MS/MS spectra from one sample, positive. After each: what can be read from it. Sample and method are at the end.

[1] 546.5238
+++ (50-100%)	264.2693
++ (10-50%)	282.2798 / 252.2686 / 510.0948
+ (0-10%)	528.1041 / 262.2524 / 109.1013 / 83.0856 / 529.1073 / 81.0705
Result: ceramide; Cer 18:1;O2/18:1; C36H69NO3; [M+H-H2O]+. Double-bond positions are not determined. Retention 12.4 min.
Peak assignments: 282.2798 C18H36NO+; 264.2693 C18H34N+

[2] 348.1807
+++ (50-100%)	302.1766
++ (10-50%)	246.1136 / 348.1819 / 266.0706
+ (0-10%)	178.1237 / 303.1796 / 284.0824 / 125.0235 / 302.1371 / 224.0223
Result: Likely formula C19H25NO5 ([M+H]+, ion C19H26NO5+). Likely class: Carboxylic acids and derivatives. Confidence 0.95. Retention 12.0 min.
Peak assignments: 348.1819 C19H26NO5+ precursor; 302.1766 C18H24NO3+ (CH2O2 lost); 246.1136 C14H16NO3+; 178.1237 C11H16NO+; 125.0235 C6H5O3+

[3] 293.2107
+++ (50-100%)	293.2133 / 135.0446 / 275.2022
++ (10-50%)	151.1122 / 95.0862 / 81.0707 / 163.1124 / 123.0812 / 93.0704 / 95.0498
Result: Ion formula C18H29O3+; adduct and structure open. Likely class: Fatty Acyls. Confidence 1.00. Retention 12.3 min.
Peak assignments: 293.2133 C18H29O3+ precursor; 275.2022 C18H27O2+ (H2O lost); 163.1124 C11H15O+; 151.1122 C10H15O+; 135.0446 C8H7O2+; 123.0812 C8H11O+; 95.0862 C7H11+; 95.0498 C6H7O+; 93.0704 C7H9+; 81.0707 C6H9+

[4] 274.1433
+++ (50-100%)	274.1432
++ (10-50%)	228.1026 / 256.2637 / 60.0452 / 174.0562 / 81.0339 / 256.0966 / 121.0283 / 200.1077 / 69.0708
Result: Ion formula C16H20NO3+; adduct and structure open. Confidence 0.96. Retention 12.5 min.
Peak assignments: 274.1432 C16H20NO3+ precursor; 228.1026 C14H14NO2+ (C2H6O lost); 200.1077 C13H14NO+ (C3H6O2 lost); 174.0562 C10H8NO2+; 121.0283 C7H5O2+; 81.0339 C5H5O+; 69.0708 C5H9+; 60.0452 C2H6NO+

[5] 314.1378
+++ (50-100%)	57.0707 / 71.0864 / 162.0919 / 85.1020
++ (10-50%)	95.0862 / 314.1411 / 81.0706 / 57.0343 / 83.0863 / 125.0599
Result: Ion formula C18H20NO4+; adduct and structure open. Confidence 0.99. Retention 12.3 min.
Peak assignments: 314.1411 C18H20NO4+ precursor; 162.0919 C10H12NO+; 125.0599 C7H9O2+; 95.0862 C7H11+; 85.1020 C6H13+; 83.0863 C6H11+; 81.0706 C6H9+; 71.0864 C5H11+; 57.0707 C4H9+; 57.0343 C3H5O+

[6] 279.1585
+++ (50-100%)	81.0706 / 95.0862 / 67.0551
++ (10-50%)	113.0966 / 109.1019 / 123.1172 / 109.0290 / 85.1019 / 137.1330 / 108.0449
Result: Ion formula C16H23O4+; adduct and structure open. Confidence 1.00. Retention 12.0 min.
Peak assignments: 137.1330 C10H17+; 123.1172 C9H15+; 113.0966 C7H13O+; 109.1019 C8H13+; 109.0290 C6H5O2+; 95.0862 C7H11+; 85.1019 C6H13+; 81.0706 C6H9+; 67.0551 C5H7+

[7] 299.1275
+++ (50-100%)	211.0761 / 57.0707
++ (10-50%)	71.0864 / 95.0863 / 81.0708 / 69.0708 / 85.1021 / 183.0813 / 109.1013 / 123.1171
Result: Ion formula C18H19O4+; adduct and structure open. Confidence 0.98. Retention 12.3 min.
Peak assignments: 211.0761 C14H11O2+ (C4H8O2 lost); 183.0813 C13H11O+; 109.1013 C8H13+; 95.0863 C7H11+; 85.1021 C6H13+; 81.0708 C6H9+; 71.0864 C5H11+; 69.0708 C5H9+; 57.0707 C4H9+

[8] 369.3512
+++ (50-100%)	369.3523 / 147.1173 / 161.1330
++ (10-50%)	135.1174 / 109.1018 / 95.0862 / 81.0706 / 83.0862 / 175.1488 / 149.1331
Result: Ion formula C27H45+; adduct and structure open. Likely class: Steroids and steroid derivatives. Confidence 1.00. Retention 12.0 min.
Peak assignments: 369.3523 C27H45+ precursor; 175.1488 C13H19+; 161.1330 C12H17+; 149.1331 C11H17+; 147.1173 C11H15+; 135.1174 C10H15+; 109.1018 C8H13+; 95.0862 C7H11+; 83.0862 C6H11+; 81.0706 C6H9+

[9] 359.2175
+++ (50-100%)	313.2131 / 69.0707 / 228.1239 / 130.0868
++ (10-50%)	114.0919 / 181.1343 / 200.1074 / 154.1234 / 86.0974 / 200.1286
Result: Likely formula C17H30N2O6 ([M+H]+, ion C17H31N2O6+). Confidence 0.85. Retention 12.0 min.
Peak assignments: 313.2131 C16H29N2O4+ (CH2O2 lost); 228.1239 C11H18NO4+; 200.1286 C10H18NO3+; 181.1343 C10H17N2O+; 154.1234 C9H16NO+; 130.0868 C6H12NO2+; 114.0919 C6H12NO+; 86.0974 C5H12N+; 69.0707 C5H9+

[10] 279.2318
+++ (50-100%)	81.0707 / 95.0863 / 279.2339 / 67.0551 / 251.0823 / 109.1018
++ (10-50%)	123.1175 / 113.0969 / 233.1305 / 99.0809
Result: Ion formula C18H31O2+; adduct and structure open. Confidence 1.00. Retention 12.2 min.
Peak assignments: 279.2339 C18H31O2+ precursor; 123.1175 C9H15+; 113.0969 C7H13O+; 109.1018 C8H13+; 99.0809 C6H11O+; 95.0863 C7H11+; 81.0707 C6H9+; 67.0551 C5H7+

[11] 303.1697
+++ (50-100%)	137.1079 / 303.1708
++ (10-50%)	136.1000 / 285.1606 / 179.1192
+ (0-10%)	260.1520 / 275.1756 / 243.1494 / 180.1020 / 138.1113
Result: Ion formula C17H23N2O3+; adduct and structure open. Confidence 0.99. Retention 12.3 min.
Peak assignments: 303.1708 C17H23N2O3+ precursor; 285.1606 C17H21N2O2+ (H2O lost); 243.1494 C15H19N2O+ (C2H4O2 lost); 180.1020 C10H14NO2+; 179.1192 C10H15N2O+; 137.1079 C8H13N2+; 136.1000 C8H12N2+•

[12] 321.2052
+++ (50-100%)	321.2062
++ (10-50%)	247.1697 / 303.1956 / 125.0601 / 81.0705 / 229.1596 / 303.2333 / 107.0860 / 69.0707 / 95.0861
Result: Ion formula C19H29O4+; adduct and structure open. Confidence 1.00. Retention 12.1 min.
Peak assignments: 321.2062 C19H29O4+ precursor; 247.1697 C16H23O2+ (C3H6O2 lost); 229.1596 C16H21O+ (C3H8O3 lost); 125.0601 C7H9O2+; 107.0860 C8H11+; 95.0861 C7H11+; 81.0705 C6H9+; 69.0707 C5H9+

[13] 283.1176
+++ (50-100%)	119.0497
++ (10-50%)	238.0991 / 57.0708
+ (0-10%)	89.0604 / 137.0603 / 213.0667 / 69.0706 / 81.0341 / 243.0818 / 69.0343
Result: Likely formula C14H18O6 ([M+H]+, ion C14H19O6+). Likely class: Benzene and substituted derivatives. Confidence 0.99. Retention 12.2 min.
Peak assignments: 137.0603 C8H9O2+; 119.0497 C8H7O+; 89.0604 C4H9O2+; 81.0341 C5H5O+; 69.0706 C5H9+; 69.0343 C4H5O+; 57.0708 C4H9+

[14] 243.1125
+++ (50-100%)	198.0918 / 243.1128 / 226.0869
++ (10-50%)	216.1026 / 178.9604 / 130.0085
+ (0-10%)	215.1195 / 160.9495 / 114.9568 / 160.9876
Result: Ion formula C14H15N2O2+; adduct and structure open. Confidence 0.99. Retention 12.2 min.
Peak assignments: 243.1128 C14H15N2O2+ precursor; 226.0869 C14H12NO2+ (NH3 lost); 216.1026 C13H14NO2+ (HCN lost); 215.1195 C13H15N2O+ (CO lost); 198.0918 C13H12NO+ (CH3NO lost)

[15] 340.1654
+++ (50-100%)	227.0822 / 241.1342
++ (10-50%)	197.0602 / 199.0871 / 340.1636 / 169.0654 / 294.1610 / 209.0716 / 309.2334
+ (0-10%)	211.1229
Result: Likely formula C19H21N3O3 ([M+H]+, ion C19H22N3O3+). Confidence 0.84. Retention 12.1 min.
Peak assignments: 340.1636 C19H22N3O3+ precursor; 294.1610 C18H20N3O+ (CH2O2 lost); 241.1342 C15H17N2O+ (C4H5NO2 lost); 227.0822 C13H11N2O2+; 209.0716 C13H9N2O+; 199.0871 C12H11N2O+; 197.0602 C13H9O2+; 169.0654 C12H9O+
Chance of each structure for C19H21N3O3 [M+H]+: CCC(C)C(NC(=O)c1cc2c([nH]c3ccccc32)c(C)n1)C(=O)O: 0.07; Cc1nc(C(=O)NC(CC(C)C)C(=O)O)cc2c1[nH]c1ccccc12: 0.05; something else: 0.88

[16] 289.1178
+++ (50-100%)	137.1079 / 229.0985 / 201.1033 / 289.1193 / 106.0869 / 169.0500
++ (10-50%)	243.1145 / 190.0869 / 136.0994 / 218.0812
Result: Level 4: C15H16N2O4 | [M+H]+. Retention 12.1 min.
Peak assignments: 289.1193 C15H17N2O4+ precursor; 243.1145 C14H15N2O2+ (CH2O2 lost); 229.0985 C13H13N2O2+ (C2H4O2 lost); 218.0812 C12H12NO3+ (C3H5NO lost); 201.1033 C12H13N2O+ (C3H4O3 lost); 190.0869 C11H12NO2+ (C4H5NO2 lost); 169.0500 C8H9O4+; 137.1079 C8H13N2+; 136.0994 C8H12N2+•

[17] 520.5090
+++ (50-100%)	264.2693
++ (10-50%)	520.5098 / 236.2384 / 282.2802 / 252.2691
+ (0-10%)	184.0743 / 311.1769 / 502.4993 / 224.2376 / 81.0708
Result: Level 3: Cer 18:1;O2/16:0 | C34H67NO3 | [M+H-H2O]+. Double-bond positions are not determined. Retention 12.3 min.
Peak assignments: 520.5098 C34H66NO2+ precursor; 282.2802 C18H36NO+; 264.2693 C18H34N+; 252.2691 C17H34N+; 236.2384 C16H30N+

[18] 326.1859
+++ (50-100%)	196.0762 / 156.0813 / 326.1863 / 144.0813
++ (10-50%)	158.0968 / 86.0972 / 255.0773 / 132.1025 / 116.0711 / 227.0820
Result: Likely formula C19H23N3O2 ([M+H]+, ion C19H24N3O2+). Likely class: Indoles and derivatives. Confidence 0.99. Retention 11.9 min.
Peak assignments: 326.1863 C19H24N3O2+ precursor; 227.0820 C13H11N2O2+ (C6H13N lost); 196.0762 C13H10NO+; 158.0968 C11H12N+; 156.0813 C11H10N+; 144.0813 C10H10N+; 132.1025 C6H14NO2+; 116.0711 C5H10NO2+; 86.0972 C5H12N+

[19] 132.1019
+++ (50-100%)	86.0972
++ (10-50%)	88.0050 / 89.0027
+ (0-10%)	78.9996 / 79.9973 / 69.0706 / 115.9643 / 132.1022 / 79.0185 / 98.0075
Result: Likely formula C6H13NO2 ([M+H]+, ion C6H14NO2+). Likely class: Carboxylic acids and derivatives. Confidence 0.98. Retention 12.3 min.
Peak assignments: 132.1022 C6H14NO2+ precursor; 86.0972 C5H12N+ (CH2O2 lost); 69.0706 C5H9+ (CH5NO2 lost)
Chance of each structure for C6H13NO2 [M+H]+: Leucine, CC(C)CC(N)C(=O)O: 0.07; Isoleucine, CCC(C)C(N)C(=O)O: 0.06; Norleucine, CCCCC(N)C(=O)O: 0.04; something else: 0.83

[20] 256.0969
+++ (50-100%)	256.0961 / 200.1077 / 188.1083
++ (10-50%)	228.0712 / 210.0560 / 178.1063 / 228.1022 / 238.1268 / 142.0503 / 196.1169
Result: Ion formula C15H14NO3+; adduct and structure open. Confidence 0.98. Retention 12.3 min.
Peak assignments: 256.0961 C15H14NO3+ precursor; 228.1022 C14H14NO2+ (CO lost); 210.0560 C13H8NO2+ (C2H6O lost); 200.1077 C13H14NO+ (C2O2 lost); 142.0503 C6H8NO3+

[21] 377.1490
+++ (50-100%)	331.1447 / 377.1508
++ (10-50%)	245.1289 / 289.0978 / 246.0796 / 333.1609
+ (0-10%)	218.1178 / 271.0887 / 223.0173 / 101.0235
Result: C22H21N2O4+ fits the precursor and fragments; [M+H]+ of C22H20N2O4. Structure not assigned. Retention 12.2 min.
Peak assignments: 377.1508 C22H21N2O4+ precursor; 333.1609 C21H21N2O2+ (CO2 lost); 331.1447 C21H19N2O2+ (CH2O2 lost); 289.0978 C18H13N2O2+ (C4H8O2 lost); 271.0887 C18H11N2O+; 246.0796 C16H10N2O+•; 245.1289 C14H17N2O2+; 218.1178 C13H16NO2+; 101.0235 C4H5O3+

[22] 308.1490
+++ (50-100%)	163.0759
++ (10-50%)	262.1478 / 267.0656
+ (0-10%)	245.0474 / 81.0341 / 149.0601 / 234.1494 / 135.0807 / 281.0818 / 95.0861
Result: Ion formula C16H22NO5+; adduct and structure open. Confidence 0.93. Retention 12.1 min.
Peak assignments: 234.1494 C14H20NO2+ (C2H2O3 lost); 163.0759 C10H11O2+; 149.0601 C9H9O2+; 135.0807 C9H11O+; 95.0861 C7H11+; 81.0341 C5H5O+

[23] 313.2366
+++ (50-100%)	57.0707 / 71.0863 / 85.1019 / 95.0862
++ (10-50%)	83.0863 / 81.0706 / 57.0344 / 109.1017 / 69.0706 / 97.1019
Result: Ion formula C18H33O4+; adduct and structure open. Confidence 0.95. Retention 12.1 min.
Peak assignments: 109.1017 C8H13+; 97.1019 C7H13+; 95.0862 C7H11+; 85.1019 C6H13+; 83.0863 C6H11+; 81.0706 C6H9+; 71.0863 C5H11+; 69.0706 C5H9+; 57.0707 C4H9+; 57.0344 C3H5O+

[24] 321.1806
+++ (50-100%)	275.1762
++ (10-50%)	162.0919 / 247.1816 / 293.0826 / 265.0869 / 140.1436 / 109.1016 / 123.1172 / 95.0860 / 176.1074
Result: Ion formula C17H25N2O4+; adduct and structure open. Confidence 0.99. Retention 12.3 min.
Peak assignments: 275.1762 C16H23N2O2+ (CH2O2 lost); 247.1816 C15H23N2O+ (C2H2O3 lost); 176.1074 C11H14NO+; 162.0919 C10H12NO+; 140.1436 C9H18N+; 123.1172 C9H15+; 109.1016 C8H13+; 95.0860 C7H11+

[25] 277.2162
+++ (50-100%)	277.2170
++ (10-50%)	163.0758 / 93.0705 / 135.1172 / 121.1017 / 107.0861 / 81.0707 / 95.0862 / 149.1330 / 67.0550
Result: Ion formula C18H29O2+; adduct and structure open. Confidence 1.00. Retention 12.2 min.
Peak assignments: 277.2170 C18H29O2+ precursor; 163.0758 C10H11O2+; 149.1330 C11H17+; 135.1172 C10H15+; 121.1017 C9H13+; 107.0861 C8H11+; 95.0862 C7H11+; 93.0705 C7H9+; 81.0707 C6H9+; 67.0550 C5H7+

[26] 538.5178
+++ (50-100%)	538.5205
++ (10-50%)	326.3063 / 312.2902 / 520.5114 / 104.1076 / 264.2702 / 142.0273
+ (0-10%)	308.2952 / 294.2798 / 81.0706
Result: ceramide; Cer 18:1;O2/16:0; C34H67NO3; [M+H]+. Retention 12.1 min.
Peak assignments: 538.5205 C34H68NO3+ precursor; 520.5114 C34H66NO2+ (H2O lost); 326.3063 C20H40NO2+; 312.2902 C19H38NO2+; 308.2952 C20H38NO+; 294.2798 C19H36NO+; 264.2702 C18H34N+; 81.0706 C6H9+

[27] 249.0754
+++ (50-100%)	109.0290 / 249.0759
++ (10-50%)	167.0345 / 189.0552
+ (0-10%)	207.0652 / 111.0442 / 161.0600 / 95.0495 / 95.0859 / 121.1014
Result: Ion formula C13H13O5+; adduct and structure open. Confidence 0.96. Retention 12.0 min.
Peak assignments: 249.0759 C13H13O5+ precursor; 207.0652 C11H11O4+ (C2H2O lost); 189.0552 C11H9O3+ (C2H4O2 lost); 167.0345 C8H7O4+ (C5H6O lost); 161.0600 C10H9O2+ (C3H4O3 lost); 111.0442 C6H7O2+; 109.0290 C6H5O2+; 95.0495 C6H7O+

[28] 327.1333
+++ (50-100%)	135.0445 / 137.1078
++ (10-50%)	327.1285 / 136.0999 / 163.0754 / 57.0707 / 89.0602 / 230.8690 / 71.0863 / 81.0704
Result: Formula C18H18N2O4 ([M+H]+), rings plus double bonds: 11. No structure assigned. Retention 12.4 min.
Peak assignments: 163.0754 C10H11O2+; 137.1078 C8H13N2+; 136.0999 C8H12N2+•; 135.0445 C8H7O2+; 81.0704 C6H9+; 71.0863 C5H11+; 57.0707 C4H9+

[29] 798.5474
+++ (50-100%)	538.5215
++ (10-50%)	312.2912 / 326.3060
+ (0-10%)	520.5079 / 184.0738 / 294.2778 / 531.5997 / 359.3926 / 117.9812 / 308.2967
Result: Likely formula C40H80NO12P ([M+H]+, ion C40H81NO12P+). Likely class: Sphingolipids. Confidence 0.96. Retention 12.4 min.
Peak assignments: 538.5215 C34H68NO3+; 326.3060 C20H40NO2+; 312.2912 C19H38NO2+; 184.0738 C5H15NO4P+

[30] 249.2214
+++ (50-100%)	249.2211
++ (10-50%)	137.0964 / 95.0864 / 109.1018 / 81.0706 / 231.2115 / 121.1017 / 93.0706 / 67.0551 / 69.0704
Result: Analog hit: b-Caryophyllene oxide | C=C1CCC2OC2(C)CCC2C1CC2(C)C | [M+H]+ | delta +28.0313 | +C2H4. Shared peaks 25, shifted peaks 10. Likely C17H28O, observed as [M+H]+. The formula is firmer than the structure. Retention 12.4 min.
Peak assignments: 249.2211 C17H29O+ precursor; 231.2115 C17H27+ (H2O lost); 137.0964 C9H13O+; 121.1017 C9H13+; 109.1018 C8H13+; 95.0864 C7H11+; 93.0706 C7H9+; 81.0706 C6H9+; 69.0704 C5H9+; 67.0551 C5H7+

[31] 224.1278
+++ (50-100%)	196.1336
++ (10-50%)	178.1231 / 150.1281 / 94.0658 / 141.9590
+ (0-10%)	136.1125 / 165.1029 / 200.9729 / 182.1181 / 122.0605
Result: Ion formula C12H18NO3+; adduct and structure open. Likely class: Carboxylic acids and derivatives. Confidence 1.00. Retention 12.1 min.
Peak assignments: 196.1336 C11H18NO2+ (CO lost); 182.1181 C10H16NO2+ (C2H2O lost); 178.1231 C11H16NO+ (CH2O2 lost); 150.1281 C10H16N+ (C2H2O3 lost); 136.1125 C9H14N+ (C3H4O3 lost); 122.0605 C7H8NO+; 94.0658 C6H8N+

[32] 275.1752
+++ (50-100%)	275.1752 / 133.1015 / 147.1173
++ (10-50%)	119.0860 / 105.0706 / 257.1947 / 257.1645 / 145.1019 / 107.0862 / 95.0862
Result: Tentative composition C16H23N2O2+. Confidence 0.56. Retention 12.1 min.
Peak assignments: 275.1752 C16H23N2O2+ precursor; 147.1173 C11H15+; 145.1019 C11H13+; 133.1015 C10H13+; 119.0860 C9H11+; 107.0862 C8H11+; 105.0706 C8H9+; 95.0862 C7H11+

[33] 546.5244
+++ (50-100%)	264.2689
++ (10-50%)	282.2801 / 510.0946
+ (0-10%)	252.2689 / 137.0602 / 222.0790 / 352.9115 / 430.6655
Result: [M+H-H2O]+ of Cer 18:1;O2/18:1, C36H69NO3 (rule-based lipid annotation). Retention 12.1 min.
Peak assignments: 282.2801 C18H36NO+; 264.2689 C18H34N+; 252.2689 C17H34N+; 137.0602 C8H9O2+

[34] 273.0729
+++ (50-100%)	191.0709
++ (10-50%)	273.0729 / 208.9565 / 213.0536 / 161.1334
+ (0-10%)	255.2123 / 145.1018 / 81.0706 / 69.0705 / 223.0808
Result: Likely formula C13H14O5 ([M+Na]+, ion C13H14NaO5+). Confidence 0.96. Retention 12.2 min.
Peak assignments: 273.0729 C13H14NaO5+ precursor; 213.0536 C11H10NaO3+ (C2H4O2 lost); 191.0709 C11H11O3+ (C2H3NaO2 lost); 145.1018 C11H13+; 81.0706 C6H9+; 69.0705 C5H9+

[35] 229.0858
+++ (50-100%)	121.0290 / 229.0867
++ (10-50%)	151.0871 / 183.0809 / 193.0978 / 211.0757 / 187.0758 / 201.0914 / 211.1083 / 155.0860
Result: Ion formula C14H13O3+; adduct and structure open. Confidence 1.00. Retention 12.2 min.
Peak assignments: 229.0867 C14H13O3+ precursor; 211.0757 C14H11O2+ (H2O lost); 201.0914 C13H13O2+ (CO lost); 187.0758 C12H11O2+ (C2H2O lost); 183.0809 C13H11O+ (CH2O2 lost); 155.0860 C12H11+ (C2H2O3 lost); 121.0290 C7H5O2+

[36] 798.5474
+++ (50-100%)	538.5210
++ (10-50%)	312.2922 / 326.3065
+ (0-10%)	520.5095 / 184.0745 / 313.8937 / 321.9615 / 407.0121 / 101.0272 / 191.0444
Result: Likely formula C40H80NO12P ([M+H]+, ion C40H81NO12P+). Likely class: Sphingolipids. Confidence 0.95. Retention 12.0 min.
Peak assignments: 538.5210 C34H68NO3+; 520.5095 C34H66NO2+; 326.3065 C20H40NO2+; 312.2922 C19H38NO2+; 184.0745 C5H15NO4P+

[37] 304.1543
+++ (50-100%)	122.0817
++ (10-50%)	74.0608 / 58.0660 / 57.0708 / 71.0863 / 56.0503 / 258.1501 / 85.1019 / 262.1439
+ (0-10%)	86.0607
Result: Ion formula C17H22NO4+; adduct and structure open. Confidence 0.98. Retention 12.4 min.
Peak assignments: 258.1501 C16H20NO2+ (CH2O2 lost); 122.0817 C4H12NO3+; 86.0607 C4H8NO+; 85.1019 C6H13+; 74.0608 C3H8NO+; 71.0863 C5H11+; 58.0660 C3H8N+; 57.0708 C4H9+; 56.0503 C3H6N+

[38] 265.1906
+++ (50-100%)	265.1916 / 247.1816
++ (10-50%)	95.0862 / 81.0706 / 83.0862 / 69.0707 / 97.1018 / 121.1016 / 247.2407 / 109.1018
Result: Ion formula C15H25N2O2+; adduct and structure open. Confidence 0.95. Retention 12.1 min.
Peak assignments: 265.1916 C15H25N2O2+ precursor; 247.1816 C15H23N2O+ (H2O lost); 121.1016 C9H13+; 109.1018 C8H13+; 97.1018 C7H13+; 95.0862 C7H11+; 83.0862 C6H11+; 81.0706 C6H9+; 69.0707 C5H9+

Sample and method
Source given for the study: cereal vinegar sediment (food)
Mass spectrometer: Q Exactive HF-X
Extract: 80% methanol
Method: positive mode, HSS T3, Q Exactive HF-X
Material: cereal vinegar sediment
Project: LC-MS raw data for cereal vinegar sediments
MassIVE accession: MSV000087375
